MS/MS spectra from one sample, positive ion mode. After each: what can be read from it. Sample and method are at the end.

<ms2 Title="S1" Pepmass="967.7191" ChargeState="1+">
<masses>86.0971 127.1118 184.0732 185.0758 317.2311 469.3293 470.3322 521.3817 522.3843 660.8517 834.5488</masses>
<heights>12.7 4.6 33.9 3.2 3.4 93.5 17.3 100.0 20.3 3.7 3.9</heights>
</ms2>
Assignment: Not annotated. It comes off at 638 s.

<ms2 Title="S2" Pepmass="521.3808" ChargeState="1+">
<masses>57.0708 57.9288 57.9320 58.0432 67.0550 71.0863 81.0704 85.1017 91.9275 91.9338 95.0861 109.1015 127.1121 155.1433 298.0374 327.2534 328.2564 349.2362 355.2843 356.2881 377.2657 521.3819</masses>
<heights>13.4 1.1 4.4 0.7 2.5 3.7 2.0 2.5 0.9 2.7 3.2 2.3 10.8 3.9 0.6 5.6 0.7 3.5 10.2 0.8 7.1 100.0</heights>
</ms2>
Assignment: Likely formula C29H54O6 ([M+Na]+, ion C29H54NaO6+). Likely class: Glycerolipids. (p = 0.98). It comes off at 642 s.
Assigned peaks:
m/z 521.3819 precursor
m/z 377.2657 C21H38NaO4+ (C8H16O2 lost)
m/z 349.2362 C19H34NaO4+ (C10H20O2 lost)
m/z 155.1433 C10H19O+
m/z 127.1121 C8H15O+
m/z 109.1015 C8H13+
m/z 95.0861 C7H11+
m/z 85.1017 C6H13+
m/z 81.0704 C6H9+
m/z 71.0863 C5H11+
m/z 67.0550 C5H7+
m/z 57.0708 C4H9+

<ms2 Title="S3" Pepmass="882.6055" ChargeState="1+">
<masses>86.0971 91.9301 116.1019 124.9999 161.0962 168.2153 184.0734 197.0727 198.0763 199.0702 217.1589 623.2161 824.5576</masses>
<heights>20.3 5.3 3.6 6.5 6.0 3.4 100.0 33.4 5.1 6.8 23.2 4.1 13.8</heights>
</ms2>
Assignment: phosphatidylcholine; PC 44:10; C52H84NO8P; [M+H]+. Only the total of carbons and double bonds is known. It comes off at 671 s.
Assigned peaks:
m/z 824.5576 C49H79NO7P+ (C3H6O lost)
m/z 217.1589 C15H21O+
m/z 184.0734 C5H15NO4P+
m/z 161.0962 C11H13O+
m/z 124.9999 C2H6O4P+
m/z 86.0971 C5H12N+

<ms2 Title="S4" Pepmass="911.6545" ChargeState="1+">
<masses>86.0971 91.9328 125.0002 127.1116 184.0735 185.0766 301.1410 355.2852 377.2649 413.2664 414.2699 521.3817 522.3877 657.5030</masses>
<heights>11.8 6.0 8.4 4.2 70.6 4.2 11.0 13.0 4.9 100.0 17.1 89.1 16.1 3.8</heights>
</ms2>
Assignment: No confident match or formula. It comes off at 646 s.

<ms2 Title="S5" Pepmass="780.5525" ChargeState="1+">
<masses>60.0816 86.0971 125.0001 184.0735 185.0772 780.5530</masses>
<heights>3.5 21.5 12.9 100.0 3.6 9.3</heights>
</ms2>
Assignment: phosphatidylcholine; PC 36:5; C44H78NO8P; [M+H]+. It comes off at 635 s.
Assigned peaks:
m/z 780.5530 precursor
m/z 184.0735 C5H15NO4P+
m/z 125.0001 C2H6O4P+
m/z 86.0971 C5H12N+

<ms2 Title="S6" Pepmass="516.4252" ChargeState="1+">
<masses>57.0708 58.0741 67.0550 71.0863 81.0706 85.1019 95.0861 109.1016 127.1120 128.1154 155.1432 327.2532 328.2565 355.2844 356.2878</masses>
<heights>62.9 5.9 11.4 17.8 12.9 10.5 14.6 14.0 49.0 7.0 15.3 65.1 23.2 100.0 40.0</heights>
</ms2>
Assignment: Likely formula C29H54O6 ([M+NH4]+, ion C29H58NO6+). (p = 0.97). It comes off at 650 s.
Assigned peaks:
m/z 355.2844 C21H39O4+ (C8H19NO2 lost)
m/z 327.2532 C19H35O4+ (C10H23NO2 lost)
m/z 155.1432 C10H19O+
m/z 127.1120 C8H15O+
m/z 109.1016 C8H13+
m/z 95.0861 C7H11+
m/z 85.1019 C6H13+
m/z 81.0706 C6H9+
m/z 71.0863 C5H11+
m/z 67.0550 C5H7+
m/z 57.0708 C4H9+

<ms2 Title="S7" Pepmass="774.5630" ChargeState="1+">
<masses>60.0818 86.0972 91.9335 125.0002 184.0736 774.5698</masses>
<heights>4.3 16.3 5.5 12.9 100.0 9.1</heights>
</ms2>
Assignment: The ion is C42H81NO9P+. (p = 0.95). It comes off at 662 s.
Assigned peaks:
m/z 774.5698 precursor
m/z 184.0736 C5H15NO4P+
m/z 125.0002 C2H6O4P+
m/z 86.0972 C5H12N+
m/z 60.0818 C3H10N+

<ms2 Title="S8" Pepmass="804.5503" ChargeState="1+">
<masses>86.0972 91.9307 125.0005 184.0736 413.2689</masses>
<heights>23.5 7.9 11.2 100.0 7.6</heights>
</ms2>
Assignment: Lipid: PC 38:7 (C46H78NO8P, [M+H]+). It comes off at 658 s.
Assigned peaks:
m/z 184.0736 C5H15NO4P+
m/z 125.0005 C2H6O4P+
m/z 86.0972 C5H12N+

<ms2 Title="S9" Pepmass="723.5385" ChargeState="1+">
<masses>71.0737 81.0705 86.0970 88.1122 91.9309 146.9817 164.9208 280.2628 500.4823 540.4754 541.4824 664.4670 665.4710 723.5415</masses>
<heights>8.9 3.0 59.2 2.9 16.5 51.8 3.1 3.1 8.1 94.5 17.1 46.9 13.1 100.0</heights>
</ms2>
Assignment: [M+Na]+ of SM 34:2;O2, C39H77N2O6P. (p = 0.97). It comes off at 646 s.
Assigned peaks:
m/z 723.5415 precursor
m/z 664.4670 C36H68NNaO6P+ (C3H9N lost)
m/z 86.0970 C5H12N+

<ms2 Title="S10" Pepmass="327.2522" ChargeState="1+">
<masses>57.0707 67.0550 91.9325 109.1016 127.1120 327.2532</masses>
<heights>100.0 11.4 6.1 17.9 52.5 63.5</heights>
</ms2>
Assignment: The ion is C19H35O4+. Possibly formed in the source. (p = 0.99). It comes off at 644 s.
Assigned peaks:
m/z 327.2532 precursor
m/z 127.1120 C8H15O+
m/z 109.1016 C8H13+
m/z 67.0550 C5H7+
m/z 57.0707 C4H9+

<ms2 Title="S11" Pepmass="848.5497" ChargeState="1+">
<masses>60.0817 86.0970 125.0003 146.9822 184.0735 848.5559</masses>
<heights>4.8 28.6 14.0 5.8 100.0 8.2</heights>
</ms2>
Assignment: Unknown. It comes off at 649 s.

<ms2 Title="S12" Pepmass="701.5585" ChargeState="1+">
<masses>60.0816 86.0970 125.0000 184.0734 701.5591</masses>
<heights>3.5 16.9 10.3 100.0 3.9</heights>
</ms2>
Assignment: [M+H]+ of SM 34:2;O2, C39H77N2O6P (rule-based lipid annotation). Sum composition; the individual chains are not resolved. It comes off at 669 s.
Assigned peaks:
m/z 701.5591 precursor
m/z 184.0734 C5H15NO4P+
m/z 86.0970 C5H12N+

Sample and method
Species: Homo sapiens
Mass spectrometer: Q-Exactive
Preparation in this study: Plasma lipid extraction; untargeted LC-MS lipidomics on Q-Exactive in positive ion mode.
Clinical group: early-stage lung cancer
Method: positive mode LC-MS, Q-Exactive
Material: plasma
Title: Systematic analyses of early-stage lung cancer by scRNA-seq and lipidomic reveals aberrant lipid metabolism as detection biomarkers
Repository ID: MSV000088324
